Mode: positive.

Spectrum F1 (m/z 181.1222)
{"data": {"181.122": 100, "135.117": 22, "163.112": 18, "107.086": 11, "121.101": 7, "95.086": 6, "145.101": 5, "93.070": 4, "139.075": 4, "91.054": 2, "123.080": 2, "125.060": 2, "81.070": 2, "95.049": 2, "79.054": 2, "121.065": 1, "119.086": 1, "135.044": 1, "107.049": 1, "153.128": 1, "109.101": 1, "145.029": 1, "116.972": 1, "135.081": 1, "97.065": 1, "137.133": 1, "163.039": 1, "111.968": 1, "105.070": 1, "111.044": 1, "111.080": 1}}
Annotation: C11H16O2, seen as [M+H]+. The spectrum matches Dihydroactinidiolide, CC1(C)CCCC2(C)OC(=O)C=C12 (MSI level 2). Regioisomers cannot be ruled out by MS2. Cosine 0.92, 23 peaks. Eluted at 7.8 min.
Annotated peaks: m/z 181.122 C11H17O2+ (precursor); m/z 163.112 C11H15O+ (H2O lost); m/z 153.128 C10H17O+ (CO lost); m/z 139.075 C8H11O2+ (C3H6 lost); m/z 137.133 C10H17+ (CO2 lost); m/z 135.117 C10H15+ (CH2O2 lost); m/z 125.060 C7H9O2+ (C4H8 lost); m/z 123.080 C8H11O+ (C3H6O lost); m/z 121.101 C9H13+ (C2H4O2 lost); m/z 121.065 C8H9O+ (C3H8O lost); m/z 119.086 C9H11+ (C2H6O2 lost); m/z 111.044 C6H7O2+ (C5H10 lost); m/z 109.101 C8H13+ (C3H4O2 lost); m/z 107.086 C8H11+ (C3H6O2 lost); m/z 107.049 C7H7O+ (C4H10O lost); m/z 105.070 C8H9+ (C3H8O2 lost); m/z 97.065 C6H9O+ (C5H8O lost); m/z 95.086 C7H11+ (C4H6O2 lost); m/z 93.070 C7H9+ (C4H8O2 lost); m/z 91.054 C7H7+ (C4H10O2 lost); m/z 81.070 C6H9+; m/z 79.054 C6H7+

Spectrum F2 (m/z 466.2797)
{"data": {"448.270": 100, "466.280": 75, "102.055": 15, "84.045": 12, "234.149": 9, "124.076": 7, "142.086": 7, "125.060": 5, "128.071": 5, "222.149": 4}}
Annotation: Likely formula C25H39NO7 ([M+H]+, ion C25H40NO7+). (p = 0.72). Eluted at 7.9 min.
Annotated peaks: m/z 466.280 C25H40NO7+ (precursor); m/z 448.270 C25H38NO6+ (H2O lost); m/z 234.149 C14H20NO2+; m/z 142.086 C7H12NO2+; m/z 128.071 C6H10NO2+; m/z 125.060 C7H9O2+; m/z 124.076 C7H10NO+; m/z 102.055 C4H8NO2+; m/z 84.045 C4H6NO+

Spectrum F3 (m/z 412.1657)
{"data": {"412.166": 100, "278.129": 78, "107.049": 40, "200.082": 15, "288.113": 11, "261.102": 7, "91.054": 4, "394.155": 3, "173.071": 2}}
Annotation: Putatively Coelenteramide (C25H21N3O3, [M+H]+): n1c(-c2ccc(O)cc2)cnc(N=C(O)Cc2ccc(O)cc2)c1Cc1ccccc1. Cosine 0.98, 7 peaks. Eluted at 7.9 min.
Annotated peaks: m/z 412.166 C25H22N3O3+ (precursor); m/z 394.155 C25H20N3O2+ (H2O lost); m/z 288.113 C18H14N3O+; m/z 278.129 C17H16N3O+; m/z 261.102 C17H13N2O+; m/z 200.082 C11H10N3O+; m/z 107.049 C7H7O+ hydroxybenzyl; m/z 91.054 C7H7+ benzyl/tropylium

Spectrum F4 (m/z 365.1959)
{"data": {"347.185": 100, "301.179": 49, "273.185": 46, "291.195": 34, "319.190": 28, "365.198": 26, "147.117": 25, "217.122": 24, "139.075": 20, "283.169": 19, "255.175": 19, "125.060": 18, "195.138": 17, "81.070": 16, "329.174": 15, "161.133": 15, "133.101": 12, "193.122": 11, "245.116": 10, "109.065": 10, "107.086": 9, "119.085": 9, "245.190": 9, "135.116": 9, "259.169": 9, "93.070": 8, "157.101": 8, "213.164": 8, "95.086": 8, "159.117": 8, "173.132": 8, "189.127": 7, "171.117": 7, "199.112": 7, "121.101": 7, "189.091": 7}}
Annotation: Likely formula C20H28O6 ([M+H]+, ion C20H29O6+). (p = 0.96). Eluted at 8.0 min.
Annotated peaks: m/z 365.198 C20H29O6+ (precursor); m/z 347.185 C20H27O5+ (H2O lost); m/z 329.174 C20H25O4+ (2 H2O lost); m/z 319.190 C19H27O4+ (CH2O2 lost); m/z 301.179 C19H25O3+ (CH2O2 + H2O lost); m/z 291.195 C18H27O3+ (C2H2O3 lost); m/z 283.169 C19H23O2+ (CH6O4 lost); m/z 273.185 C18H25O2+ (C2H4O4 lost); m/z 259.169 C17H23O2+; m/z 255.175 C18H23O+; m/z 245.190 C17H25O+; m/z 245.116 C15H17O3+; m/z 217.122 C14H17O2+; m/z 213.164 C16H21+; m/z 199.112 C14H15O+; m/z 195.138 C12H19O2+; m/z 193.122 C12H17O2+; m/z 189.127 C13H17O+; m/z 189.091 C12H13O2+; m/z 173.132 C13H17+; m/z 171.117 C13H15+; m/z 161.133 C12H17+; m/z 159.117 C12H15+; m/z 157.101 C12H13+; m/z 147.117 C11H15+; m/z 139.075 C8H11O2+; m/z 135.116 C10H15+; m/z 133.101 C10H13+; m/z 125.060 C7H9O2+; m/z 121.101 C9H13+; m/z 119.085 C9H11+; m/z 109.065 C7H9O+; m/z 107.086 C8H11+; m/z 95.086 C7H11+; m/z 93.070 C7H9+; m/z 81.070 C6H9+

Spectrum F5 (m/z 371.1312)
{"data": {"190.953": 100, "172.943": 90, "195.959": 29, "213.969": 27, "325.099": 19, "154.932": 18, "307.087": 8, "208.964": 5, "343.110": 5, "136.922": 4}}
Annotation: Unknown. Eluted at 8.1 min.

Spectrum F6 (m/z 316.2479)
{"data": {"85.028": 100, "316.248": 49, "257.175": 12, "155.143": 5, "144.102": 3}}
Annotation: acylcarnitine; CAR 10:0; C17H33NO4; [M+H]+. Eluted at 8.1 min.
Annotated peaks: m/z 316.248 C17H34NO4+ (precursor); m/z 257.175 C14H25O4+ (C3H9N lost); m/z 155.143 C10H19O+; m/z 85.028 C4H5O2+

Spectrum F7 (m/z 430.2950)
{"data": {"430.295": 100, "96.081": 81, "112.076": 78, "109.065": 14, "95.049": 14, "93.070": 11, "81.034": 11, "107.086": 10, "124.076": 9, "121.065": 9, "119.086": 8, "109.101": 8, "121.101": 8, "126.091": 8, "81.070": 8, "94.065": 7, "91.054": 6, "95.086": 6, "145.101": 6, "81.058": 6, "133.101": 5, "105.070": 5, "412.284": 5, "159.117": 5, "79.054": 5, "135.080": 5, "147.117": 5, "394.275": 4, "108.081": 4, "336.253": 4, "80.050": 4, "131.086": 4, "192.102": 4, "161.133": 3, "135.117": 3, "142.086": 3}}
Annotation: Ion formula C26H40NO4+; adduct and structure open. (p = 1.00). Eluted at 8.2 min.
Annotated peaks: m/z 430.295 C26H40NO4+ (precursor); m/z 412.284 C26H38NO3+ (H2O lost); m/z 394.275 C26H36NO2+ (2 H2O lost); m/z 336.253 C20H34NO3+ (C6H6O lost); m/z 192.102 C11H14NO2+; m/z 161.133 C12H17+; m/z 159.117 C12H15+; m/z 147.117 C11H15+; m/z 135.117 C10H15+; m/z 135.080 C9H11O+; m/z 133.101 C10H13+; m/z 131.086 C10H11+; m/z 126.091 C7H12NO+; m/z 124.076 C7H10NO+; m/z 121.101 C9H13+; m/z 121.065 C8H9O+; m/z 119.086 C9H11+; m/z 112.076 C6H10NO+; m/z 109.101 C8H13+; m/z 109.065 C7H9O+; m/z 108.081 C7H10N+; m/z 107.086 C8H11+; m/z 105.070 C8H9+; m/z 96.081 C6H10N+; m/z 95.086 C7H11+; m/z 95.049 C6H7O+; m/z 94.065 C6H8N+; m/z 93.070 C7H9+; m/z 91.054 C7H7+; m/z 81.070 C6H9+; m/z 81.034 C5H5O+; m/z 80.050 C5H6N+; m/z 79.054 C6H7+

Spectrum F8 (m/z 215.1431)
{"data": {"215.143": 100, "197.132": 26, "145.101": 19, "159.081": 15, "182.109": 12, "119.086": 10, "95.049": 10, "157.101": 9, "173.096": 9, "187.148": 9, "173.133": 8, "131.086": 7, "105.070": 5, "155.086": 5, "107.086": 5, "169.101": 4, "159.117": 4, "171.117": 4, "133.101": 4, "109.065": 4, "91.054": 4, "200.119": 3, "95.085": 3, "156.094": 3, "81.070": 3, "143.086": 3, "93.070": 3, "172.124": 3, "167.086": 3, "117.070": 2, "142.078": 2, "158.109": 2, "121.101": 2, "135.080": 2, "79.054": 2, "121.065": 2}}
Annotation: Ion formula C15H19O+; adduct and structure open. Likely class: Prenol lipids. (p = 1.00). Eluted at 8.3 min.
Annotated peaks: m/z 215.143 C15H19O+ (precursor); m/z 200.119 C14H16O+•; m/z 197.132 C15H17+ (H2O lost); m/z 187.148 C14H19+ (CO lost); m/z 182.109 C14H14+•; m/z 173.133 C13H17+ (C2H2O lost); m/z 173.096 C12H13O+ (C3H6 lost); m/z 172.124 C13H16+•; m/z 171.117 C13H15+ (C2H4O lost); m/z 169.101 C13H13+ (C2H6O lost); m/z 167.086 C13H11+ (C2H8O lost); m/z 159.117 C12H15+ (C3H4O lost); m/z 159.081 C11H11O+ (C4H8 lost); m/z 157.101 C12H13+ (C3H6O lost); m/z 156.094 C12H12+•; m/z 155.086 C12H11+ (C3H8O lost); m/z 143.086 C11H11+ (C4H8O lost); m/z 135.080 C9H11O+ (C6H8 lost); m/z 133.101 C10H13+ (C5H6O lost); m/z 131.086 C10H11+ (C5H8O lost); m/z 121.101 C9H13+ (C6H6O lost); m/z 121.065 C8H9O+ (C7H10 lost); m/z 119.086 C9H11+ (C6H8O lost); m/z 117.070 C9H9+ (C6H10O lost); m/z 109.065 C7H9O+; m/z 107.086 C8H11+; m/z 105.070 C8H9+; m/z 95.085 C7H11+; m/z 95.049 C6H7O+; m/z 93.070 C7H9+; m/z 91.054 C7H7+; m/z 81.070 C6H9+; m/z 79.054 C6H7+

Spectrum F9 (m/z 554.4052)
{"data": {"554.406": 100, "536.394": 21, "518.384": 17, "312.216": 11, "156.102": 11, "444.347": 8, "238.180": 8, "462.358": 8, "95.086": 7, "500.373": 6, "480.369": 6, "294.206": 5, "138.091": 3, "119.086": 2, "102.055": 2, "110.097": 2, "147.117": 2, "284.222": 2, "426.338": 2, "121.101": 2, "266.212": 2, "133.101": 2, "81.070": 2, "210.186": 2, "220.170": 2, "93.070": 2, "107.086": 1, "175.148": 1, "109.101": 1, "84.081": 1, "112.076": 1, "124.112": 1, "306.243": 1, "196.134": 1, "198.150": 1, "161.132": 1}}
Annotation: Likely formula C31H55NO7 ([M+H]+, ion C31H56NO7+). (p = 0.89). Eluted at 8.4 min.
Annotated peaks: m/z 554.406 C31H56NO7+ (precursor); m/z 536.394 C31H54NO6+ (H2O lost); m/z 518.384 C31H52NO5+ (2 H2O lost); m/z 500.373 C31H50NO4+ (3 H2O lost); m/z 480.369 C28H50NO5+ (C3H6O2 lost); m/z 462.358 C28H48NO4+ (C3H8O3 lost); m/z 444.347 C28H46NO3+; m/z 426.338 C28H44NO2+; m/z 312.216 C17H30NO4+; m/z 306.243 C19H32NO2+; m/z 294.206 C17H28NO3+; m/z 284.222 C16H30NO3+; m/z 266.212 C16H28NO2+; m/z 238.180 C14H24NO2+; m/z 220.170 C14H22NO+; m/z 210.186 C13H24NO+; m/z 198.150 C11H20NO2+; m/z 196.134 C11H18NO2+; m/z 175.148 C13H19+; m/z 161.132 C12H17+; m/z 156.102 C8H14NO2+; m/z 147.117 C11H15+; m/z 138.091 C8H12NO+; m/z 133.101 C10H13+; m/z 124.112 C8H14N+; m/z 121.101 C9H13+; m/z 119.086 C9H11+; m/z 112.076 C6H10NO+; m/z 110.097 C7H12N+; m/z 109.101 C8H13+; m/z 107.086 C8H11+; m/z 102.055 C4H8NO2+; m/z 95.086 C7H11+; m/z 93.070 C7H9+; m/z 84.081 C5H10N+; m/z 81.070 C6H9+

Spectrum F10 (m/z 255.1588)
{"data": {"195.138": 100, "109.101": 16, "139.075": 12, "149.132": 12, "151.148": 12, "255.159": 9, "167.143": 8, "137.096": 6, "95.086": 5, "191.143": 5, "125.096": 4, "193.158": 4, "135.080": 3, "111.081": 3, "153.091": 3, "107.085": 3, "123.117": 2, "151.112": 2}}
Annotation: Ion formula C14H23O4+; adduct and structure open. (p = 0.99). Eluted at 8.4 min.
Annotated peaks: m/z 255.159 C14H23O4+ (precursor); m/z 195.138 C12H19O2+ (C2H4O2 lost); m/z 191.143 C13H19O+ (CH2O2 + H2O lost); m/z 167.143 C11H19O+ (C3H4O3 lost); m/z 151.148 C11H19+; m/z 149.132 C11H17+; m/z 139.075 C8H11O2+; m/z 137.096 C9H13O+; m/z 109.101 C8H13+; m/z 95.086 C7H11+

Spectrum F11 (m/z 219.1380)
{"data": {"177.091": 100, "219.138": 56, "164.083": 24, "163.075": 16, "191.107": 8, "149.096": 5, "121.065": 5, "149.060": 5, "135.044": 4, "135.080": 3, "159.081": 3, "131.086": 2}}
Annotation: Ion formula C14H19O2+; adduct and structure open. (p = 0.99). Eluted at 8.7 min.
Chance of each structure for C14H18O2 [M+H]+: 2,2,7,7-tetramethyl-3,6-dihydrofuro[3,2-g][1]benzofuran, CC1(C)Cc2ccc3c(c2O1)OC(C)(C)C3: 0.10; 3,8-dimethyl-2,3,4,7,8,9-hexahydropyrano[2,3-g]chromene, CC1COc2cc3c(cc2C1)OCC(C)C3: 0.05; 2,2-dimethyl-7-(2-methylprop-2-enoxy)-3H-1-benzofuran, C=C(C)COc1cccc2c1OC(C)(C)C2: 0.04; something else: 0.81
Annotated peaks: m/z 219.138 C14H19O2+ (precursor); m/z 191.107 C12H15O2+ (C2H4 lost); m/z 177.091 C11H13O2+ (C3H6 lost); m/z 164.083 C10H12O2+•; m/z 163.075 C10H11O2+ (C4H8 lost); m/z 149.096 C10H13O+ (C4H6O lost); m/z 149.060 C9H9O2+ (C5H10 lost); m/z 121.065 C8H9O+ (C6H10O lost)

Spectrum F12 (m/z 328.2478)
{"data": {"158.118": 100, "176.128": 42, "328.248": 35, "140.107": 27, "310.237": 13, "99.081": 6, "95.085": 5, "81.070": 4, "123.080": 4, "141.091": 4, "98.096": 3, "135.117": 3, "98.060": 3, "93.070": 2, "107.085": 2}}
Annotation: [M+H]+ of C18H33NO4; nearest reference CC(C)CC1NC(=O)CCCCCCCC(C)OC(=O)CC1O, or a close isomer. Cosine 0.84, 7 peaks. Eluted at 8.9 min.
Annotated peaks: m/z 328.248 C18H34NO4+ (precursor); m/z 310.237 C18H32NO3+ (H2O lost); m/z 176.128 C8H18NO3+; m/z 158.118 C8H16NO2+; m/z 140.107 C8H14NO+; m/z 135.117 C10H15+; m/z 123.080 C8H11O+; m/z 107.085 C8H11+

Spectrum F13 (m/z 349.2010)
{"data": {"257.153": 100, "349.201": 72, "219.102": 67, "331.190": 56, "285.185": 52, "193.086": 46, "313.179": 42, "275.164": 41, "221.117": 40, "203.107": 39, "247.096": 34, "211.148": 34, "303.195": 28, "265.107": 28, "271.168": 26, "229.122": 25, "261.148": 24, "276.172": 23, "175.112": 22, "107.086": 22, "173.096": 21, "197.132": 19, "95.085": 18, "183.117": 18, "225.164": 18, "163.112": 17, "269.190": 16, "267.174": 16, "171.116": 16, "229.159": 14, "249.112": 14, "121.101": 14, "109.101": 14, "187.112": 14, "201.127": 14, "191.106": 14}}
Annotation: Ion formula C20H29O5+; adduct and structure open. (p = 1.00). Eluted at 8.9 min.
Annotated peaks: m/z 349.201 C20H29O5+ (precursor); m/z 331.190 C20H27O4+ (H2O lost); m/z 313.179 C20H25O3+ (2 H2O lost); m/z 303.195 C19H27O3+ (CH2O2 lost); m/z 285.185 C19H25O2+ (CH2O2 + H2O lost); m/z 276.172 C17H24O3+•; m/z 275.164 C17H23O3+ (C3H6O2 lost); m/z 271.168 C18H23O2+ (C2H6O3 lost); m/z 269.190 C19H25O+ (CH4O4 lost); m/z 267.174 C19H23O+ (CH6O4 lost); m/z 265.107 C14H17O5+ (C6H12 lost); m/z 261.148 C16H21O3+ (C4H8O2 lost); m/z 257.153 C17H21O2+ (C3H8O3 lost); m/z 249.112 C14H17O4+; m/z 247.096 C14H15O4+; m/z 229.159 C16H21O+; m/z 229.122 C15H17O2+; m/z 225.164 C17H21+; m/z 221.117 C13H17O3+; m/z 219.102 C13H15O3+; m/z 211.148 C16H19+; m/z 203.107 C13H15O2+; m/z 201.127 C14H17O+; m/z 197.132 C15H17+; m/z 193.086 C11H13O3+; m/z 191.106 C12H15O2+; m/z 187.112 C13H15O+; m/z 183.117 C14H15+; m/z 175.112 C12H15O+; m/z 173.096 C12H13O+; m/z 171.116 C13H15+; m/z 163.112 C11H15O+; m/z 121.101 C9H13+; m/z 109.101 C8H13+; m/z 107.086 C8H11+; m/z 95.085 C7H11+

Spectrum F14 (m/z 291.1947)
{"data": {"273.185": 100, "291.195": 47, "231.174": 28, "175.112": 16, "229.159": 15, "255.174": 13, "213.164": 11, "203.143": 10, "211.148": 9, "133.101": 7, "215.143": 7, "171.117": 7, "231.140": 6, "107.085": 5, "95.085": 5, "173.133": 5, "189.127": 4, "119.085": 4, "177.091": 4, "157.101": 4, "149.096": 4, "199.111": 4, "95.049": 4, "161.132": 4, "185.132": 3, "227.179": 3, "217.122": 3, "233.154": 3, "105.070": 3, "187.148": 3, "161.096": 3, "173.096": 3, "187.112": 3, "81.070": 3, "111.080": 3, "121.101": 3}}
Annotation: Likely formula C18H26O3 ([M+H]+, ion C18H27O3+). (p = 0.97). Eluted at 9.1 min.
Annotated peaks: m/z 291.195 C18H27O3+ (precursor); m/z 273.185 C18H25O2+ (H2O lost); m/z 255.174 C18H23O+ (2 H2O lost); m/z 231.174 C16H23O+ (C2H4O2 lost); m/z 229.159 C16H21O+ (C2H6O2 lost); m/z 215.143 C15H19O+ (C3H8O2 lost); m/z 213.164 C16H21+ (C2H6O3 lost); m/z 211.148 C16H19+ (C2H8O3 lost); m/z 203.143 C14H19O+ (C4H8O2 lost); m/z 189.127 C13H17O+; m/z 175.112 C12H15O+; m/z 173.133 C13H17+; m/z 171.117 C13H15+; m/z 133.101 C10H13+; m/z 119.085 C9H11+; m/z 107.085 C8H11+; m/z 95.085 C7H11+

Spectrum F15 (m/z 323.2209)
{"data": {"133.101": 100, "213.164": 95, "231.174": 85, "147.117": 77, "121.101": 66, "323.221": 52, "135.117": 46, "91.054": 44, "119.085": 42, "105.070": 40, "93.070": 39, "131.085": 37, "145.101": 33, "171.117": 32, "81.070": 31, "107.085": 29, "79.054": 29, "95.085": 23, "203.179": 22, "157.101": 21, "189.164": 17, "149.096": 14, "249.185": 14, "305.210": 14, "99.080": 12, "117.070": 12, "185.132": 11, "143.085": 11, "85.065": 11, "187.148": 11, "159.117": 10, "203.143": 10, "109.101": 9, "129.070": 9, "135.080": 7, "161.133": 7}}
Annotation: Ion formula C19H31O4+; adduct and structure open. (p = 1.00). Eluted at 9.1 min.
Annotated peaks: m/z 323.221 C19H31O4+ (precursor); m/z 305.210 C19H29O3+ (H2O lost); m/z 249.185 C16H25O2+ (C3H6O2 lost); m/z 231.174 C16H23O+ (C3H8O3 lost); m/z 213.164 C16H21+; m/z 203.179 C15H23+; m/z 203.143 C14H19O+; m/z 189.164 C14H21+; m/z 187.148 C14H19+; m/z 171.117 C13H15+; m/z 161.133 C12H17+; m/z 159.117 C12H15+; m/z 157.101 C12H13+; m/z 149.096 C10H13O+; m/z 147.117 C11H15+; m/z 143.085 C11H11+; m/z 135.117 C10H15+; m/z 135.080 C9H11O+; m/z 133.101 C10H13+; m/z 131.085 C10H11+; m/z 129.070 C10H9+; m/z 121.101 C9H13+; m/z 119.085 C9H11+; m/z 117.070 C9H9+; m/z 109.101 C8H13+; m/z 107.085 C8H11+; m/z 105.070 C8H9+; m/z 99.080 C6H11O+; m/z 95.085 C7H11+; m/z 93.070 C7H9+; m/z 91.054 C7H7+; m/z 85.065 C5H9O+; m/z 81.070 C6H9+; m/z 79.054 C6H7+

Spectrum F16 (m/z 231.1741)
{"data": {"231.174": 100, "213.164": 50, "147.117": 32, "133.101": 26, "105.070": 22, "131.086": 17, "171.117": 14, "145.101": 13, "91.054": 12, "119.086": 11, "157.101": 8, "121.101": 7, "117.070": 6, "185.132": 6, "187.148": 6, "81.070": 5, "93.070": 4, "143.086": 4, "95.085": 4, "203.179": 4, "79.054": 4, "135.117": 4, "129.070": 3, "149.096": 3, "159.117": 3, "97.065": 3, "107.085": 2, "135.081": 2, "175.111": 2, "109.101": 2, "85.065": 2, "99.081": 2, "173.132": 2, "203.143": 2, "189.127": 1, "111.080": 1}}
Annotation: Ion formula C16H23O+; adduct and structure open. (p = 1.00). Eluted at 9.2 min.
Annotated peaks: m/z 231.174 C16H23O+ (precursor); m/z 213.164 C16H21+ (H2O lost); m/z 203.179 C15H23+ (CO lost); m/z 187.148 C14H19+ (C2H4O lost); m/z 185.132 C14H17+ (C2H6O lost); m/z 171.117 C13H15+ (C3H8O lost); m/z 159.117 C12H15+ (C4H8O lost); m/z 157.101 C12H13+ (C4H10O lost); m/z 149.096 C10H13O+ (C6H10 lost); m/z 147.117 C11H15+ (C5H8O lost); m/z 143.086 C11H11+ (C5H12O lost); m/z 135.117 C10H15+ (C6H8O lost); m/z 135.081 C9H11O+ (C7H12 lost); m/z 133.101 C10H13+ (C6H10O lost); m/z 131.086 C10H11+; m/z 129.070 C10H9+; m/z 121.101 C9H13+; m/z 119.086 C9H11+; m/z 117.070 C9H9+; m/z 107.085 C8H11+; m/z 105.070 C8H9+; m/z 97.065 C6H9O+; m/z 95.085 C7H11+; m/z 93.070 C7H9+; m/z 91.054 C7H7+; m/z 81.070 C6H9+; m/z 79.054 C6H7+

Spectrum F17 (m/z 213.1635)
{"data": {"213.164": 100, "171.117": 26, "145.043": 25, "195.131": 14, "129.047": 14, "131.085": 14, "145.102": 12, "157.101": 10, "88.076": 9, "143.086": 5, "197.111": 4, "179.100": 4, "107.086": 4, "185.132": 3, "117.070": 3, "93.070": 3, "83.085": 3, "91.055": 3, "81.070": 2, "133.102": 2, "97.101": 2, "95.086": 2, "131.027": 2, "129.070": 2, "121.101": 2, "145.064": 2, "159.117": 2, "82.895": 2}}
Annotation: Ion formula C16H21+; adduct and structure open. (p = 1.00). Eluted at 9.2 min.
Annotated peaks: m/z 213.164 C16H21+ (precursor); m/z 185.132 C14H17+ (C2H4 lost); m/z 171.117 C13H15+ (C3H6 lost); m/z 159.117 C12H15+ (C4H6 lost); m/z 157.101 C12H13+ (C4H8 lost); m/z 143.086 C11H11+ (C5H10 lost); m/z 133.102 C10H13+ (C6H8 lost); m/z 131.085 C10H11+ (C6H10 lost); m/z 129.070 C10H9+ (C6H12 lost); m/z 121.101 C9H13+ (C7H8 lost); m/z 117.070 C9H9+ (C7H12 lost); m/z 107.086 C8H11+; m/z 97.101 C7H13+; m/z 95.086 C7H11+; m/z 93.070 C7H9+; m/z 91.055 C7H7+; m/z 83.085 C6H11+; m/z 81.070 C6H9+

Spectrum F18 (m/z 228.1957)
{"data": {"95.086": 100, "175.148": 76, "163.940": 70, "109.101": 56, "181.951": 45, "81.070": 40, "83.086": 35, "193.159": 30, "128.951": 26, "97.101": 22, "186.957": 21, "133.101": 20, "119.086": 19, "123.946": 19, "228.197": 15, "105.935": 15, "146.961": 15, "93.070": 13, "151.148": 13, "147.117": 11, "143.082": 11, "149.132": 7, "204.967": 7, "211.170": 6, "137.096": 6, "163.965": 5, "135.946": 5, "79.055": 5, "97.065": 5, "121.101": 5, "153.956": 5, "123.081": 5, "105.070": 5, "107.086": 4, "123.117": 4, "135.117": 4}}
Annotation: Ion formula C13H26NO2+; adduct and structure open. Likely class: Fatty Acyls. (p = 1.00). Eluted at 9.3 min.
Annotated peaks: m/z 228.197 C13H26NO2+ (precursor); m/z 211.170 C13H23O2+ (NH3 lost); m/z 193.159 C13H21O+ (H2O + NH3 lost); m/z 175.148 C13H19+ (2 H2O + NH3 lost); m/z 151.148 C11H19+ (C2H7NO2 lost); m/z 149.132 C11H17+ (C2H9NO2 lost); m/z 147.117 C11H15+ (C2H11NO2 lost); m/z 135.117 C10H15+ (C3H11NO2 lost); m/z 133.101 C10H13+ (C3H13NO2 lost); m/z 123.117 C9H15+; m/z 123.081 C8H11O+; m/z 121.101 C9H13+; m/z 119.086 C9H11+; m/z 109.101 C8H13+; m/z 107.086 C8H11+; m/z 105.070 C8H9+; m/z 97.101 C7H13+; m/z 97.065 C6H9O+; m/z 95.086 C7H11+; m/z 93.070 C7H9+; m/z 83.086 C6H11+; m/z 81.070 C6H9+; m/z 79.055 C6H7+

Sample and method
Source given for the study: environmental samples
Instrument: Q Exactive
Latitude and longitude as deposited: 34.85 N, 121.53 W
Method: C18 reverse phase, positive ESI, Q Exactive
Material: seawater dissolved organic matter
Extract: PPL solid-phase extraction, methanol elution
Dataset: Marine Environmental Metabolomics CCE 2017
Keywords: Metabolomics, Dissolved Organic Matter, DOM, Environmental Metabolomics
